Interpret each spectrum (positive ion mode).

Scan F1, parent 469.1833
{100.0769, 3}
{125.9263, 1}
{133.0649, 18} [C9H9O+]
{140.0693, 2}
{211.0607, 1} [C10H11O5+]
{237.8253, 1}
{319.1212, 10}
{319.9109, 1}
{451.1786, 3}
{469.1829, 100} [C24H30NaO8+ (precursor)]
Call: Ion formula C24H30NaO8+; adduct and structure open. This ion alone may not settle the call. Elutes at 4.1 min.

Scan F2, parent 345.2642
{81.0705, 67} [C6H9+]
{83.0861, 97} [C6H11+]
{90.9777, 15}
{93.0711, 15} [C7H9+]
{95.0859, 73} [C7H11+]
{97.1017, 100} [C7H13+]
{101.0609, 33} [C5H9O2+]
{107.0869, 15}
{109.1028, 54}
{111.0448, 14} [C6H7O2+]
{111.1183, 58}
{121.1029, 40}
{123.1184, 34}
{133.1019, 27} [C10H13+]
{147.1189, 47}
{161.1344, 34}
{163.1492, 20} [C12H19+ loss of C7H18O5]
{175.1503, 15}
{179.1446, 20} [C12H19O+ loss of C7H18O4]
{245.2264, 71} [C18H29+ loss of CH8O5]
{263.2414, 68}
{301.1836, 17}
Call: Likely formula C19H36O5 ([M+H]+, ion C19H37O5+). Elutes at 5.1 min.
Structure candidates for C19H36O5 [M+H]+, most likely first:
  bempedoic acid, CC(C)(CCCCCC(O)CCCCCC(C)(C)C(=O)O)C(=O)O: 48%
  other: 52%

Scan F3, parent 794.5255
{85.1026, 34}
{87.0446, 37} [C4H7O2+]
{89.0603, 100} [C4H9O2+]
{117.0558, 6} [C5H9O3+]
{117.0924, 8}
{121.0661, 18} [C8H9O+]
{131.0721, 7}
{133.0861, 52} [C6H13O3+]
{134.0900, 6}
{135.0828, 7}
{147.0821, 18}
{149.0968, 6} [C10H13O+]
{161.0817, 7} [C7H13O4+]
{163.1143, 5}
{165.0923, 8} [C10H13O2+]
{177.1144, 21}
{205.1107, 24} [C12H15NO2+•]
{247.1874, 6}
{247.2097, 34}
{291.2323, 44} [C19H31O2+]
{335.2616, 9}
{447.3525, 7}
Call: Ion formula C40H76NO14+; adduct and structure open. Elutes at 5.6 min.

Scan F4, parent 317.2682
{81.0706, 48} [C6H9+]
{83.0861, 72} [C6H11+]
{93.0712, 12}
{95.0858, 46} [C7H11+]
{97.1017, 87} [C7H13+]
{101.0611, 24}
{109.1026, 30}
{111.1182, 37}
{113.0600, 100} [C6H9O2+]
{119.0873, 13}
{121.1026, 23}
{123.1185, 26}
{129.0558, 11} [C6H9O3+ loss of C12H28O]
{133.1027, 30}
{135.1180, 13} [C10H15+ loss of C8H22O4]
{149.1344, 24}
{163.1498, 13}
{175.1506, 12}
{245.2267, 42} [C18H29+ loss of H8O4]
{246.2330, 11}
{263.2365, 56}
{264.2429, 13}
Call: Likely formula C18H36O4 ([M+H]+, ion C18H37O4+). Elutes at 4.7 min.

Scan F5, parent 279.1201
{84.9609, 5}
{85.0164, 3}
{90.9781, 3}
{123.1184, 4}
{129.1709, 3}
{149.0234, 100} [C8H5O3+ loss of C5H15NaO2]
{150.0287, 14}
{158.8685, 3}
{161.8894, 3}
{191.1068, 6} [C12H15O2+ loss of CH5NaO3]
{200.9203, 4}
{202.1100, 4}
{228.9162, 5}
{256.9130, 6}
{279.1200, 98} [C13H20NaO5+ (precursor)]
Call: Likely formula C13H20O5 ([M+Na]+, ion C13H20NaO5+). This ion alone may not settle the call. Elutes at 2.7 min.

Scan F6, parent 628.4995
{87.0447, 6} [C4H7O2+]
{89.0602, 100} [C4H9O2+]
{90.0644, 5}
{133.0860, 71} [C6H13O3+]
{134.0910, 5}
{177.1119, 22} [C8H17O4+]
{221.1424, 4}
{371.2343, 4}
{415.2531, 26}
{416.2580, 6}
Call: Likely formula C32H66O10 ([M+NH4]+, ion C32H70NO10+). Class: Organooxygen compounds. Elutes at 5.7 min.
Structure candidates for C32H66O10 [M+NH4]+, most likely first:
  CCCCCCCCCCCCCCOCCOCCOCCOCCOCCOCCOCCOCCOCCO: 50%
  other: 50%

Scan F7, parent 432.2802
{87.0450, 5} [C4H7O2+]
{89.0602, 100} [C4H9O2+]
{90.0643, 4}
{133.0860, 77} [C6H13O3+]
{177.1146, 25} [C11H15NO+•]
{211.1019, 4}
{244.9012, 3}
{415.2533, 30}
{416.2641, 6}
Call: Ion formula C18H42NO10+; adduct and structure open. Class: Organooxygen compounds. Elutes at 2.1 min.

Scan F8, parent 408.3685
{81.0190, 26} [CH5O4+]
{85.1018, 8} [C6H13+]
{89.0602, 87}
{90.0644, 4}
{94.0267, 11}
{100.0760, 12}
{107.0704, 7} [C4H11O3+]
{133.0859, 46}
{150.0890, 5}
{151.0965, 7} [C6H15O4+]
{156.1381, 100} [C9H18NO+]
{157.1418, 7}
{177.1117, 9}
{178.1203, 5}
{195.1225, 92} [C8H19O5+]
{196.1259, 9}
{206.1539, 4}
{221.1741, 8}
{250.1773, 25}
{251.1850, 5}
{266.1721, 7}
{391.3431, 7} [C22H47O5+ loss of NH3]
Call: Ion formula C22H50NO5+; adduct and structure open. Class: Organooxygen compounds. Elutes at 5.8 min.

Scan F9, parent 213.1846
{81.0703, 58} [C6H9+ loss of C7H16O2]
{83.0867, 18} [C6H11+ loss of C7H14O2]
{85.0659, 13} [C5H9O+ loss of C8H16O]
{88.0770, 32}
{90.9043, 12}
{91.0555, 31} [C7H7+ loss of C6H18O2]
{93.0711, 11} [C7H9+ loss of C6H16O2]
{95.0858, 100} [C7H11+ loss of C6H14O2]
{97.0662, 11}
{97.1024, 12} [C7H13+ loss of C6H12O2]
{100.1130, 14}
{107.0864, 13} [C8H11+ loss of C5H14O2]
{109.1020, 24} [C8H13+ loss of C5H12O2]
{116.0542, 9}
{121.1025, 17}
{131.9308, 15}
{135.1172, 21} [C10H15+ loss of C3H10O2]
{149.9423, 42}
{161.1339, 10} [C12H17+ loss of CH8O2]
{177.1653, 11} [C13H21+ loss of 2 H2O]
{195.1394, 9}
{213.1844, 96} [C13H25O2+ (precursor)]
Call: Likely formula C13H24O2 ([M+H]+, ion C13H25O2+). Elutes at 4.8 min.

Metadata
Listed for the study as a whole: Homo sapiens, environmental samples
MS platform: Orbitrap (Q-Exactive)
Study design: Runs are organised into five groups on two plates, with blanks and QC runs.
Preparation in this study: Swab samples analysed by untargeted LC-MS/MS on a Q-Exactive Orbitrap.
Sample: material: swab
Accession: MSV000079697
